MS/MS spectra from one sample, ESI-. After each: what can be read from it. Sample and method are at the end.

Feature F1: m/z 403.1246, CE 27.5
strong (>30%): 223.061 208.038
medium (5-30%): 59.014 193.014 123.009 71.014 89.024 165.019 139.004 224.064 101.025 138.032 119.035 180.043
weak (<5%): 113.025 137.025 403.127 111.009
Ion C17H23O11-, likely [M-H]- of C17H24O11; structure open. (p = 1.00).
Structure candidates for C17H24O11 [M-H]-, most likely first: COc1cc(C(=O)C(O)COC2OC(CO)C(O)C(O)C2O)cc(OC)c1O (in silico) (20%); other (80%)
Peak formulas, by exact mass: 403.127 C17H23O11- precursor; 223.061 C11H11O5- loss of C6H12O6; 208.038 C10H8O5-•; 193.014 C9H5O5-; 165.019 C8H5O4-; 119.035 C4H7O4-; 113.025 C5H5O3-; 101.025 C4H5O3-; 89.024 C3H5O3-; 71.014 C3H3O2-; 59.014 C2H3O2-

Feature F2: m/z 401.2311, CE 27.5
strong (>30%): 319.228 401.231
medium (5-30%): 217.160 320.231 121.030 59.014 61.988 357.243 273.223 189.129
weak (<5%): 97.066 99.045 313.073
Unknown.

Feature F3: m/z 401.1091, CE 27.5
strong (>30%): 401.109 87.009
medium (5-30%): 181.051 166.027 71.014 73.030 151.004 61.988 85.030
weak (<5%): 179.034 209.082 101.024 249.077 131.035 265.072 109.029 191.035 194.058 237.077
Ion formula C17H21O11-; adduct and structure open. (p = 1.00).
Peak formulas, by exact mass: 401.109 C17H21O11- precursor; 265.072 C13H13O6- loss of C4H8O5; 249.077 C13H13O5- loss of C4H8O6; 209.082 C11H13O4- loss of C6H8O7; 181.051 C9H9O4-; 166.027 C8H6O4-•; 131.035 C5H7O4-; 101.024 C4H5O3-; 87.009 C3H3O3-; 85.030 C4H5O2-; 73.030 C3H5O2-; 71.014 C3H3O2-

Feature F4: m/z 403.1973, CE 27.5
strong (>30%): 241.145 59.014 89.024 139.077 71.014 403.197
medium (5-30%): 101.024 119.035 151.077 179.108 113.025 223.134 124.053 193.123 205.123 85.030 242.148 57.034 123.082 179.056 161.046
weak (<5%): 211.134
Ion formula C19H31O9-; adduct and structure open. (p = 1.00).
Peak formulas, by exact mass: 403.197 C19H31O9- precursor; 241.145 C13H21O4- loss of C6H10O5; 223.134 C13H19O3- loss of C6H12O6; 211.134 C12H19O3- loss of C7H12O6; 205.123 C13H17O2- loss of C6H14O7; 193.123 C12H17O2-; 179.108 C11H15O2-; 179.056 C6H11O6-; 161.046 C6H9O5-; 151.077 C9H11O2-; 139.077 C8H11O2-; 123.082 C8H11O-; 119.035 C4H7O4-; 113.025 C5H5O3-; 101.024 C4H5O3-; 89.024 C3H5O3-; 85.030 C4H5O2-; 71.014 C3H3O2-; 59.014 C2H3O2-; 57.034 C3H5O-

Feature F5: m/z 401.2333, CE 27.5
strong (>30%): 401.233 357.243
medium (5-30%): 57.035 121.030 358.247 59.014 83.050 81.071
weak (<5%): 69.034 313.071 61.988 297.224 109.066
Ion C24H33O5-, likely [M-H]- of C24H34O5; structure open. (p = 0.92).
Structure candidates for C24H34O5 [M-H]-, most likely first: Aspernidgulene B1, CCC(C)C(=O)C(C)=CC(C)=CC=CC=CC1(C)C(C)C(=O)OC1C(C)C(=O)O (20%); O=C(O)CC1CCC(C2CCC(CCCCCCC=Cc3ccccc3)O2)OO1 (in silico) (5%); other (75%)
Peak formulas, by exact mass: 401.233 C24H33O5- precursor; 357.243 C23H33O3- loss of CO2; 297.224 C21H29O- loss of C3H4O4; 121.030 C7H5O2-; 83.050 C5H7O-; 81.071 C6H9-; 69.034 C4H5O-; 59.014 C2H3O2-; 57.035 C3H5O-

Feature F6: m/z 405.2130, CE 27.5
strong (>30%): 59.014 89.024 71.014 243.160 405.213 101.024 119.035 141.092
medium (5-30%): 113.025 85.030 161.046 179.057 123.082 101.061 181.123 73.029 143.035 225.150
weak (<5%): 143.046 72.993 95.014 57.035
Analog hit: Geranyl 6-O-alpha-L-arabinofuranosyl-beta-D-glucopyranoside | CC(C)=CCCC(C)=CCOC1OC(COC2OC(CO)C(O)C2O)C(O)C(O)C1O | [M-H]- | delta -42.0106 | -C2H2O. So [M-H]- of C19H34O9. The link is tentative.
Peak formulas, by exact mass: 405.213 C19H33O9- precursor; 161.046 C6H9O5-; 143.035 C6H7O4-; 119.035 C4H7O4-; 113.025 C5H5O3-; 101.024 C4H5O3-; 95.014 C5H3O2-; 89.024 C3H5O3-; 85.030 C4H5O2-; 73.029 C3H5O2-; 72.993 C2HO3-; 71.014 C3H3O2-; 59.014 C2H3O2-; 57.035 C3H5O-

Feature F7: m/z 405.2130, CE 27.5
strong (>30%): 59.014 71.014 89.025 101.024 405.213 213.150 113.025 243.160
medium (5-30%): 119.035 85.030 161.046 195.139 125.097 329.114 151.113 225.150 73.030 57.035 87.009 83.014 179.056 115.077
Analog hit: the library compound | CC(O)C=CC1C(C)C(OC2OC(CO)C(O)C(O)C2O)C(O)CC1(C)C | [M-H]- | delta +15.9949 | +O. Formula C19H34O9, [M-H]-. The scaffold is a hypothesis.
Peak formulas, by exact mass: 405.213 C19H33O9- precursor; 243.160 C13H23O4- loss of C6H10O5; 225.150 C13H21O3- loss of C6H12O6; 161.046 C6H9O5-; 119.035 C4H7O4-; 113.025 C5H5O3-; 101.024 C4H5O3-; 89.025 C3H5O3-; 87.009 C3H3O3-; 85.030 C4H5O2-; 83.014 C4H3O2-; 73.030 C3H5O2-; 71.014 C3H3O2-; 59.014 C2H3O2-; 57.035 C3H5O-

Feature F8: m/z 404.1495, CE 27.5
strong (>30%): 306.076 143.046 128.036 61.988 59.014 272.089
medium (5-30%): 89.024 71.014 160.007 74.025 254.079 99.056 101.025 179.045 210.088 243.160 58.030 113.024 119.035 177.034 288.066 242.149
Ion formula C16H26N3O7S-; adduct and structure open. Class: Carboxylic acids and derivatives. (p = 0.98).
Peak formulas, by exact mass: 306.076 C10H16N3O6S- loss of C6H10O; 288.066 C10H14N3O5S- loss of C6H12O2; 272.089 C10H14N3O6- loss of C6H12OS; 254.079 C10H12N3O5- loss of C6H14O2S; 243.160 C13H23O4- loss of C3H3N3O3S; 210.088 C9H12N3O3- loss of C7H14O4S; 160.007 C5H6NO3S-; 143.046 C5H7N2O3-; 128.036 C5H6NO3-; 119.035 C4H7O4-; 113.024 C5H5O3-; 101.025 C4H5O3-; 99.056 C4H7N2O-; 89.024 C3H5O3-; 74.025 C2H4NO2-; 71.014 C3H3O2-; 59.014 C2H3O2-; 58.030 C2H4NO-

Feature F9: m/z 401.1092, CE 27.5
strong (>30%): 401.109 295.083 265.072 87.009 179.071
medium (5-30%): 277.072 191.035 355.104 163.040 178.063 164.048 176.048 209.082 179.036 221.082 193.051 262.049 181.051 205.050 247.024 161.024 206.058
Ion formula C17H21O11-; adduct and structure open. (p = 0.98).
Peak formulas, by exact mass: 401.109 C17H21O11- precursor; 355.104 C16H19O9- loss of CH2O2; 295.083 C14H15O7- loss of C3H6O4; 277.072 C14H13O6- loss of C3H8O5; 265.072 C13H13O6- loss of C4H8O5; 262.049 C13H10O6-•; 221.082 C12H13O4- loss of C5H8O7; 209.082 C11H13O4- loss of C6H8O7; 205.050 C11H9O4- loss of C6H12O7; 193.051 C10H9O4-; 191.035 C10H7O4-; 181.051 C9H9O4-; 179.071 C10H11O3-; 179.036 C9H7O4-; 178.063 C10H10O3-•; 176.048 C10H8O3-•; 164.048 C9H8O3-•; 163.040 C9H7O3-; 161.024 C9H5O3-; 87.009 C3H3O3-

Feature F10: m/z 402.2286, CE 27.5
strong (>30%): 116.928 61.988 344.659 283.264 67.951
Not annotated.

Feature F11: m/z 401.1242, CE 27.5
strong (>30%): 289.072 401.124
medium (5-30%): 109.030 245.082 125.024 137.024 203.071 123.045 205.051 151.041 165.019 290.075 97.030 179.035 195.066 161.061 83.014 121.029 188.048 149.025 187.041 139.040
Ion C21H21O8-, likely [M-H]- of C21H22O8; structure open. Class: Flavonoids. (p = 0.99).
Peak formulas, by exact mass: 401.124 C21H21O8- precursor; 289.072 C15H13O6- loss of C6H8O2; 245.082 C14H13O4- loss of C7H8O4; 205.051 C11H9O4- loss of C10H12O4; 203.071 C12H11O3- loss of C9H10O5; 195.066 C10H11O4-; 187.041 C11H7O3-; 179.035 C9H7O4-; 165.019 C8H5O4-; 161.061 C10H9O2-; 151.041 C8H7O3-; 149.025 C8H5O3-; 139.040 C7H7O3-; 137.024 C7H5O3-; 125.024 C6H5O3-; 123.045 C7H7O2-; 121.029 C7H5O2-; 109.030 C6H5O2-; 97.030 C5H5O2-; 83.014 C4H3O2-

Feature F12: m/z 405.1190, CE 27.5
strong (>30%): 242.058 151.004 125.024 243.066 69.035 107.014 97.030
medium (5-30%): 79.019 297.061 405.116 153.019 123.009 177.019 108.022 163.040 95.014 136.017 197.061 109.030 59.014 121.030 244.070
C20H22O9, [M-H]-: trichocarpin or an isomer (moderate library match). OC1C(CO)OC(Oc2ccc(O)cc2C(=O)OCc2ccccc2)C(O)C1O. Compound class: Organooxygen compounds.
Peak formulas, by exact mass: 405.116 C20H21O9- precursor; 242.058 C14H10O4-•; 177.019 C9H5O4-; 163.040 C9H7O3-; 153.019 C7H5O4-; 108.022 C6H4O2-•; 79.019 C5H3O-

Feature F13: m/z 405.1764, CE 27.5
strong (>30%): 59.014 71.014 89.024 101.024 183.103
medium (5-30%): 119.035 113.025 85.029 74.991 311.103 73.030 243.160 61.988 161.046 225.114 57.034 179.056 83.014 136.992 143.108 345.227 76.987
Ion C18H29O10-, likely [M-H]- of C18H30O10; structure open. (p = 0.93).
Peak formulas, by exact mass: 243.160 C13H23O4- loss of C5H6O6; 225.114 C12H17O4- loss of C6H12O6; 183.103 C10H15O3-; 179.056 C6H11O6-; 161.046 C6H9O5-; 143.108 C8H15O2-; 119.035 C4H7O4-; 113.025 C5H5O3-; 101.024 C4H5O3-; 89.024 C3H5O3-; 85.029 C4H5O2-; 83.014 C4H3O2-; 73.030 C3H5O2-; 71.014 C3H3O2-; 59.014 C2H3O2-; 57.034 C3H5O-

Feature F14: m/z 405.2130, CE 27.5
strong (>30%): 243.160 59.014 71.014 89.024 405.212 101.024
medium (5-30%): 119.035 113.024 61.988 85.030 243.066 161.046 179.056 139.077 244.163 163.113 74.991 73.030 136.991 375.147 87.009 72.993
Ion formula C19H33O9-; adduct and structure open. (p = 1.00).
Peak formulas, by exact mass: 405.212 C19H33O9- precursor; 243.160 C13H23O4- loss of C6H10O5; 179.056 C6H11O6-; 163.113 C11H15O-; 161.046 C6H9O5-; 139.077 C8H11O2-; 119.035 C4H7O4-; 113.024 C5H5O3-; 101.024 C4H5O3-; 89.024 C3H5O3-; 87.009 C3H3O3-; 85.030 C4H5O2-; 73.030 C3H5O2-; 72.993 C2HO3-; 71.014 C3H3O2-; 59.014 C2H3O2-

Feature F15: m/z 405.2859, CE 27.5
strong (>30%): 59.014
Ion formula C21H41O7-; adduct and structure open. (p = 0.93).
Peak formulas, by exact mass: 59.014 C2H3O2-

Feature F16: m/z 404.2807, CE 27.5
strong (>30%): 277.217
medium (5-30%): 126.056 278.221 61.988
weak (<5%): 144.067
Level 4: C24H39NO4 | [M-H]-.
Peak formulas, by exact mass: 277.217 C18H29O2- loss of C6H9NO2; 144.067 C6H10NO3-; 126.056 C6H8NO2-

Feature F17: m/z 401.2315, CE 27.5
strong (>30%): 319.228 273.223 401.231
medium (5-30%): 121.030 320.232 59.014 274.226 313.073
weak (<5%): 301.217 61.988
Unassigned.

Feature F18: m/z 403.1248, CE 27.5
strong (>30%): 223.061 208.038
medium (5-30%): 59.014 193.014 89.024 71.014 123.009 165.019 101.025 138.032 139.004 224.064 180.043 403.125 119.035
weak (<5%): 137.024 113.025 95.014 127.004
Ion C17H23O11-, likely [M-H]- of C17H24O11; structure open. (p = 1.00).
Structure candidates for C17H24O11 [M-H]-, most likely first: COc1cc(C(=O)C(O)COC2OC(CO)C(O)C(O)C2O)cc(OC)c1O (in silico) (20%); other (80%)
Peak formulas, by exact mass: 403.125 C17H23O11- precursor; 223.061 C11H11O5- loss of C6H12O6; 208.038 C10H8O5-•; 193.014 C9H5O5-; 165.019 C8H5O4-; 137.024 C7H5O3-; 119.035 C4H7O4-; 101.025 C4H5O3-; 89.024 C3H5O3-; 71.014 C3H3O2-; 59.014 C2H3O2-

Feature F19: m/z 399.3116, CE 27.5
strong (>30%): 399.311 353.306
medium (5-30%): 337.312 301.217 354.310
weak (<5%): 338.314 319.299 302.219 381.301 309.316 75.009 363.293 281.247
Ion formula C23H43O5-; adduct and structure open. (p = 0.97).
Peak formulas, by exact mass: 399.311 C23H43O5- precursor; 353.306 C22H41O3- loss of CH2O2; 337.312 C22H41O2- loss of CH2O3; 309.316 C21H41O- loss of C2H2O4; 301.217 C20H29O2- loss of C3H14O3

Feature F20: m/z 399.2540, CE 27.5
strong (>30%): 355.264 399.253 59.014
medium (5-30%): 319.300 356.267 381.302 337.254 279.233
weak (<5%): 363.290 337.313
Ion formula C25H35O4-; adduct and structure open. (p = 0.97).
Peak formulas, by exact mass: 399.253 C25H35O4- precursor; 355.264 C24H35O2- loss of CO2; 337.254 C24H33O- loss of CH2O3; 59.014 C2H3O2-

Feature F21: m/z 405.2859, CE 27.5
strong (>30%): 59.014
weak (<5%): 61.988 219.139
Ion formula C21H41O7-; adduct and structure open. (p = 0.93).
Peak formulas, by exact mass: 59.014 C2H3O2-

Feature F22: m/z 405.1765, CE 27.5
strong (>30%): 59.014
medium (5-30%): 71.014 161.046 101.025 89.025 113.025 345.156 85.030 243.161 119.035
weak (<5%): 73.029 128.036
Ion formula C18H29O10-; adduct and structure open. (p = 1.00).
Peak formulas, by exact mass: 345.156 C16H25O8- loss of C2H4O2; 243.161 C13H23O4- loss of C5H6O6; 161.046 C6H9O5-; 119.035 C4H7O4-; 113.025 C5H5O3-; 101.025 C4H5O3-; 89.025 C3H5O3-; 85.030 C4H5O2-; 73.029 C3H5O2-; 71.014 C3H3O2-; 59.014 C2H3O2-

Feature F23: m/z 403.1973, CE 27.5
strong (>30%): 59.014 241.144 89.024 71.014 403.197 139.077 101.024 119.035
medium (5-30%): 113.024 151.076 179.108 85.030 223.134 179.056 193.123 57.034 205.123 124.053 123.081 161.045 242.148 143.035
Ion C19H31O9-, likely [M-H]- of C19H32O9; structure open. (p = 0.99).
Peak formulas, by exact mass: 403.197 C19H31O9- precursor; 241.144 C13H21O4- loss of C6H10O5; 223.134 C13H19O3- loss of C6H12O6; 205.123 C13H17O2- loss of C6H14O7; 193.123 C12H17O2-; 179.108 C11H15O2-; 179.056 C6H11O6-; 161.045 C6H9O5-; 151.076 C9H11O2-; 143.035 C6H7O4-; 139.077 C8H11O2-; 124.053 C7H8O2-•; 123.081 C8H11O-; 119.035 C4H7O4-; 113.024 C5H5O3-; 101.024 C4H5O3-; 89.024 C3H5O3-; 85.030 C4H5O2-; 71.014 C3H3O2-; 59.014 C2H3O2-; 57.034 C3H5O-

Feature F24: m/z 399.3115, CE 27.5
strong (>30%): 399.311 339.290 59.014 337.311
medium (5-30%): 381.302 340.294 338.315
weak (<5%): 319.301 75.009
Ion formula C23H43O5-; adduct and structure open. (p = 1.00).
Peak formulas, by exact mass: 399.311 C23H43O5- precursor; 381.302 C23H41O4- loss of H2O; 339.290 C21H39O3- loss of C2H4O2; 337.311 C22H41O2- loss of CH2O3; 319.301 C22H39O- loss of CH4O4; 75.009 C2H3O3-; 59.014 C2H3O2-

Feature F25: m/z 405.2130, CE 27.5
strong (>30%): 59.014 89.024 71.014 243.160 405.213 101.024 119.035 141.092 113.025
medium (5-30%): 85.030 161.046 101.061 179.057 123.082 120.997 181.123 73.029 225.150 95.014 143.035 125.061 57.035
Ion formula C19H33O9-; adduct and structure open. (p = 1.00).
Peak formulas, by exact mass: 405.213 C19H33O9- precursor; 243.160 C13H23O4- loss of C6H10O5; 225.150 C13H21O3- loss of C6H12O6; 181.123 C11H17O2-; 179.057 C6H11O6-; 161.046 C6H9O5-; 143.035 C6H7O4-; 141.092 C8H13O2-; 125.061 C7H9O2-; 123.082 C8H11O-; 119.035 C4H7O4-; 113.025 C5H5O3-; 101.061 C5H9O2-; 101.024 C4H5O3-; 95.014 C5H3O2-; 89.024 C3H5O3-; 85.030 C4H5O2-; 73.029 C3H5O2-; 71.014 C3H3O2-; 59.014 C2H3O2-; 57.035 C3H5O-

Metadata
Organism listed for the study: Laurus nobilis
MS platform: Q Exactive
Title: Reference metabolome of Laurus nobilis, several tissues, redundant spectra removed
